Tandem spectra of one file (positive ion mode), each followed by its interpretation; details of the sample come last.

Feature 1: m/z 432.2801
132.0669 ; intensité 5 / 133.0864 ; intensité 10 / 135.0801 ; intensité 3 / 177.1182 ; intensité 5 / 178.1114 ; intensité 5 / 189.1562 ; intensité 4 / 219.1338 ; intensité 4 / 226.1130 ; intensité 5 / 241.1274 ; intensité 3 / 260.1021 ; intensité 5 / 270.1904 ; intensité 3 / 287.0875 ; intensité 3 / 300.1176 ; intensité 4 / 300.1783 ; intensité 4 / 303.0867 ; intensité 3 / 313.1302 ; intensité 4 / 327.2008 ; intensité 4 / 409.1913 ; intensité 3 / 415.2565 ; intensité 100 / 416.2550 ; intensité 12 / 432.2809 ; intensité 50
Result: Composition C18H42NO10+; not identified further. Another ion of the same compound would help confirm this. Elutes at 2.6 min.

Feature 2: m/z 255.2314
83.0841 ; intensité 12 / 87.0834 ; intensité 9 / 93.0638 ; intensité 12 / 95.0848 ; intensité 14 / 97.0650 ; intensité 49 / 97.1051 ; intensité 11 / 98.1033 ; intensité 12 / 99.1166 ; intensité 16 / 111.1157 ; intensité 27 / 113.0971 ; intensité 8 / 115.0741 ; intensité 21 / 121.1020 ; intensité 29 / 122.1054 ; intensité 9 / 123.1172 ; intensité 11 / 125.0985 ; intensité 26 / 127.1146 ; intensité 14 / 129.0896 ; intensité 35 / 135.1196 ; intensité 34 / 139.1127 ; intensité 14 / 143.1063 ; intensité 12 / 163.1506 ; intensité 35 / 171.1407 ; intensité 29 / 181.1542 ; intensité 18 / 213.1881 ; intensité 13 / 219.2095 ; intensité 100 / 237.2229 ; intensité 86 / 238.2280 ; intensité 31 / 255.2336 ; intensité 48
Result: Composition C16H31O2+; not identified further. Elutes at 6.0 min.

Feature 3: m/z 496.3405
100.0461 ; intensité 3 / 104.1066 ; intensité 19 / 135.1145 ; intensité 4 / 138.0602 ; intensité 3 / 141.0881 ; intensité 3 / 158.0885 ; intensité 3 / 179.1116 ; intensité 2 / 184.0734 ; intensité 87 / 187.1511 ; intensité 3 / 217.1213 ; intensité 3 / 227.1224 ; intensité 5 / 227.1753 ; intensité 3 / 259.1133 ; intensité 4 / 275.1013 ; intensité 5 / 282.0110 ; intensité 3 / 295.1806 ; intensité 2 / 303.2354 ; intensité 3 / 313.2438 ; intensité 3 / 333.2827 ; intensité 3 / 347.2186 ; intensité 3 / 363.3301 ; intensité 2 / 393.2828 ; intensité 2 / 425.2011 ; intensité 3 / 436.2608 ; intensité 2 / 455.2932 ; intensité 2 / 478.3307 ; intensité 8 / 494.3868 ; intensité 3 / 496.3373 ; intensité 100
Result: lysophosphatidylcholine; LPC 16:0; C24H50NO7P; [M+H]+. Elutes at 5.9 min.

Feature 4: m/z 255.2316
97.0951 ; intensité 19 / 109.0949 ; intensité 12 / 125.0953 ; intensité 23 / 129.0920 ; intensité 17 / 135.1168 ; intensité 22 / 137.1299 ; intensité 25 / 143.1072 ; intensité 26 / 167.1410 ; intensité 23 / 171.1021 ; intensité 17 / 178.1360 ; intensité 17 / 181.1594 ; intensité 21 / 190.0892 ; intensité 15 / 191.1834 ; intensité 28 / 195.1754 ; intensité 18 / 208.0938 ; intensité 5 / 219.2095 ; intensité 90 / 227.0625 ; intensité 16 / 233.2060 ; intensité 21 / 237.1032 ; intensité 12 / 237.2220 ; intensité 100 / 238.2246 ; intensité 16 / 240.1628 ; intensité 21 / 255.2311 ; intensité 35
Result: Likely formula C16H30O2 ([M+H]+, ion C16H31O2+). Elutes at 2.0 min.
Chance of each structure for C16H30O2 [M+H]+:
  5-Dodecyldihydro-2(3H)-furanone, CCCCCCCCCCCCC1CCC(=O)O1: 0.14
  11-hexyl-oxacycloundecan-2-one, CCCCCCC1CCCCCCCCC(=O)O1: 0.03
  9-octyloxonan-2-one, CCCCCCCCC1CCCCCCC(=O)O1: 0.03
  something else: 0.80

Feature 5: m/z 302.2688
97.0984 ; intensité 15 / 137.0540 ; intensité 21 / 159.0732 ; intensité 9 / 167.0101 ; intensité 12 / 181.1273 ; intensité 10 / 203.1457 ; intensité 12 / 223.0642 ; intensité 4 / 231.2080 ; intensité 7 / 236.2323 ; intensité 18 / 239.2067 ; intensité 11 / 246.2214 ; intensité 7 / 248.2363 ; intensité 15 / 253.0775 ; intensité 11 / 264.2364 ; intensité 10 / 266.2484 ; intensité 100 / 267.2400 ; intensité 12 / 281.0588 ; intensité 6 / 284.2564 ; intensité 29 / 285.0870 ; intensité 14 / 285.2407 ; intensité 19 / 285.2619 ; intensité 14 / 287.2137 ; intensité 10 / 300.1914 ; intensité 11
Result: Composition C17H36NO3+; not identified further. Elutes at 4.7 min.
Chance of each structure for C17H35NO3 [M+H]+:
  2-(1-hydroxytridecyl)pyrrolidine-3,4-diol, CCCCCCCCCCCCC(O)C1NCC(O)C1O: 0.14
  2-dodecyl-5-(hydroxymethyl)pyrrolidine-3,4-diol, CCCCCCCCCCCCC1NC(CO)C(O)C1O: 0.08
  something else: 0.78

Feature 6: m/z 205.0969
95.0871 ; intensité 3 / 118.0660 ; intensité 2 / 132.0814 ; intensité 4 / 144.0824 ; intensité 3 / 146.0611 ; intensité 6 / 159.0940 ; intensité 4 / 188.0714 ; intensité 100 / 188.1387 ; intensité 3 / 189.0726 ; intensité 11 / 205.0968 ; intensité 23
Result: Neutral formula C11H12N2O2 ([M+H]+); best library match Tryptophan, SMILES NC(Cc1c[nH]c2ccccc12)C(=O)O. Belongs to Indoles and derivatives. Elutes at 0.8 min.

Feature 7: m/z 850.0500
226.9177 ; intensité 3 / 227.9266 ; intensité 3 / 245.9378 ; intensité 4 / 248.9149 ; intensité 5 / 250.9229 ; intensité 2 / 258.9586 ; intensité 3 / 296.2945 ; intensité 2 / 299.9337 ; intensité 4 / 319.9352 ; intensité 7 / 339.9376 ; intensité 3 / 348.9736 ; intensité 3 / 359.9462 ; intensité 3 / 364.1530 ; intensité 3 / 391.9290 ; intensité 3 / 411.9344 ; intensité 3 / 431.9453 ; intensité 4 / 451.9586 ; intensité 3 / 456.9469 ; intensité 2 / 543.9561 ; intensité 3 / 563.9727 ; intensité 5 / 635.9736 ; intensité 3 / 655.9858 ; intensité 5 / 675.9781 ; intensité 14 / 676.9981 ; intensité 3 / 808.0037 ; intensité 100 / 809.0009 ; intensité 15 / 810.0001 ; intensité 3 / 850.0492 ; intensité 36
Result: Not annotated. Elutes at 5.8 min.

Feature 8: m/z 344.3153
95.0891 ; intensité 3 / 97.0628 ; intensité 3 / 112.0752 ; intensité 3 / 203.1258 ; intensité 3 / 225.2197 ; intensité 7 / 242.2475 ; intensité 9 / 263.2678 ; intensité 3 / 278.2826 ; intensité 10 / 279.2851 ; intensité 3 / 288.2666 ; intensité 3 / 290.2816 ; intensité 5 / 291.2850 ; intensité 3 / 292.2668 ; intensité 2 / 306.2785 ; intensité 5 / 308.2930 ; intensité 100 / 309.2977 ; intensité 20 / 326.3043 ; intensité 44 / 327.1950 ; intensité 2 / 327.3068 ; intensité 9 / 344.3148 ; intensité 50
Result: Likely formula C20H41NO3 ([M+H]+, ion C20H42NO3+). Elutes at 5.5 min.

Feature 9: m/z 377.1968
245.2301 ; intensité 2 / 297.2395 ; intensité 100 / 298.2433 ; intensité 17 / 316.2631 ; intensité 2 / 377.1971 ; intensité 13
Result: Likely formula C16H34O6S ([M+Na]+, ion C16H34NaO6S+). Class: Organic sulfuric acids and derivatives. Elutes at 5.8 min.
Chance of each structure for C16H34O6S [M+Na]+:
  2-(2-dodecoxyethoxy)ethyl hydrogen sulfate, CCCCCCCCCCCCOCCOCCOS(=O)(=O)O: 0.46
  something else: 0.54

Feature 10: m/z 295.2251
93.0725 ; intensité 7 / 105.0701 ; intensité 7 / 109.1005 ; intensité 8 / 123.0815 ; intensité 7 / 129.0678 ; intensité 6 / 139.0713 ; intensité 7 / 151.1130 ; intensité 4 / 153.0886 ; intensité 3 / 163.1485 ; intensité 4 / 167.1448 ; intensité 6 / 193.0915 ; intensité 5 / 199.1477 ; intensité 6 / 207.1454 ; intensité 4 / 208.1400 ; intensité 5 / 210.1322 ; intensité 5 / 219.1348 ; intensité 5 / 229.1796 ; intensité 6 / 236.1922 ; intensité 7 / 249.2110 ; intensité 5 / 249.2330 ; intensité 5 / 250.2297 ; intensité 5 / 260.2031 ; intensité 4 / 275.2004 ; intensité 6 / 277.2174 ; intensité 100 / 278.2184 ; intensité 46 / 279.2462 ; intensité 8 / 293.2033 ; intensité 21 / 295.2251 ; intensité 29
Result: Composition C18H31O3+; not identified further. Elutes at 6.2 min.

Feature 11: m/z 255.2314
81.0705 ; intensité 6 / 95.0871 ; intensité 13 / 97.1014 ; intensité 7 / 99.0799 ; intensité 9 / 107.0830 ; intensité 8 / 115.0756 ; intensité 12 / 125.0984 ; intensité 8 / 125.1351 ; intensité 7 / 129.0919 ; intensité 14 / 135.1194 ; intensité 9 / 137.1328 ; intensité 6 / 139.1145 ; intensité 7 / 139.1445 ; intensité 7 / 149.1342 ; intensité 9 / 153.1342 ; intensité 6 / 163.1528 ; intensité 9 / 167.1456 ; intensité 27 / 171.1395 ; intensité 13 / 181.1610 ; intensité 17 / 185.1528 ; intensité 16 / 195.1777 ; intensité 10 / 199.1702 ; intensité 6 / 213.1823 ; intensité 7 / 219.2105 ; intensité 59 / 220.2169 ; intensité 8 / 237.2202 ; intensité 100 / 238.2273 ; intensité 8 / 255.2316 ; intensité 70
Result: Composition C16H31O2+; not identified further. Elutes at 6.0 min.

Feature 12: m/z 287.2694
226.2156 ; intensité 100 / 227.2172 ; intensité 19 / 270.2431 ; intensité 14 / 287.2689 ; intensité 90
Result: Likely formula C16H34N2O2 ([M+H]+, ion C16H35N2O2+). Elutes at 4.5 min.
Chance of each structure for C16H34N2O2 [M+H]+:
  N-[2-(2-hydroxyethylamino)ethyl]dodecanamide, CCCCCCCCCCCC(=O)NCCNCCO: 0.47
  N-(2-aminoethyl)-N-(2-hydroxyethyl)dodecanamide, CCCCCCCCCCCC(=O)N(CCN)CCO: 0.05
  something else: 0.48

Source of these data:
Species: Homo sapiens
Acquired on: maXis
Preparation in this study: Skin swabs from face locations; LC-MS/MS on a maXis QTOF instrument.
Treatment: Colgate facial cleanser
Time: day 14, 88 hours after use
Material: facial skin swab
Dataset: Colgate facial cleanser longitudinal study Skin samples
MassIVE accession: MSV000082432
